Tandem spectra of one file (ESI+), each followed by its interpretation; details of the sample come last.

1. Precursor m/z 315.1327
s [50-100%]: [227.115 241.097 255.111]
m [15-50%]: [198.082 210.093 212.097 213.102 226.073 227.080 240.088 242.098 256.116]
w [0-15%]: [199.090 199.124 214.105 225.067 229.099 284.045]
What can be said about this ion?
Likely formula C17H18N2O4 ([M+H]+, ion C17H19N2O4+). tR 251 s.

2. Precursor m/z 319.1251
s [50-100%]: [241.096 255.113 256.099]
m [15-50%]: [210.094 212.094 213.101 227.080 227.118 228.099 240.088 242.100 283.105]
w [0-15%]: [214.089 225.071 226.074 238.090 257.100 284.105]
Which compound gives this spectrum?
Likely formula C16H18N2O5 ([M+H]+, ion C16H19N2O5+). tR 206 s.

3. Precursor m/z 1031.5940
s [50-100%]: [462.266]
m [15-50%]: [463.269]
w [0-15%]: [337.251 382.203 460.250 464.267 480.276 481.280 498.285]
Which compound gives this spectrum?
The ion is C52H91N2O14S2+. Likely class: Steroids and steroid derivatives. tR 227 s.
Structure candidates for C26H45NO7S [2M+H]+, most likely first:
- Taurocholic acid, CC(CCC(=O)NCCS(=O)(=O)O)C1CCC2C3C(O)CC4CC(O)CCC4(C)C3CC(O)C12C (0.30)
- CC1CC(O)CC2CC(O)C3C(CC(O)C4(C)C(C(C)CCC(=O)NCCS(=O)(=O)O)CCC34)C12 (0.03)
- other (0.67)

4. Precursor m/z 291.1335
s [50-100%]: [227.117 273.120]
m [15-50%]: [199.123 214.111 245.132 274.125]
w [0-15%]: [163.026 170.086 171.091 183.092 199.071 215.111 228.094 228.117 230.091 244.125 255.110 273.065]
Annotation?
Likely formula C15H18N2O4 ([M+H]+, ion C15H19N2O4+). tR 144 s.

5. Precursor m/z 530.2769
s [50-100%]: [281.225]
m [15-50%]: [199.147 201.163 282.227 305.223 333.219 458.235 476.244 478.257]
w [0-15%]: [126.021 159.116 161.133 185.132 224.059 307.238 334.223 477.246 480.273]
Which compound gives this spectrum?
The ion is C26H44NO8S+. Likely class: Steroids and steroid derivatives. tR 243 s.
Structure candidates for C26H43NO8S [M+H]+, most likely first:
- CC(CC(=O)C(=O)NCCS(=O)(=O)O)C1CCC2C3C(O)CC4CC(O)CCC4(C)C3CC(O)C12C (in silico) (0.11)
- CC(C=CC(=O)NCCS(=O)(=O)O)C1CCC2C3C(O)C(O)C4CC(O)CCC4(C)C3CC(O)C12C (0.10)
- other (0.79)

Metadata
Source given for the study: animalia
Instrument: maXis
Preparation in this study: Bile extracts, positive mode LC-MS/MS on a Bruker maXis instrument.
Sample metadata: material: bile; method: positive mode LC-MS/MS, maXis
Project: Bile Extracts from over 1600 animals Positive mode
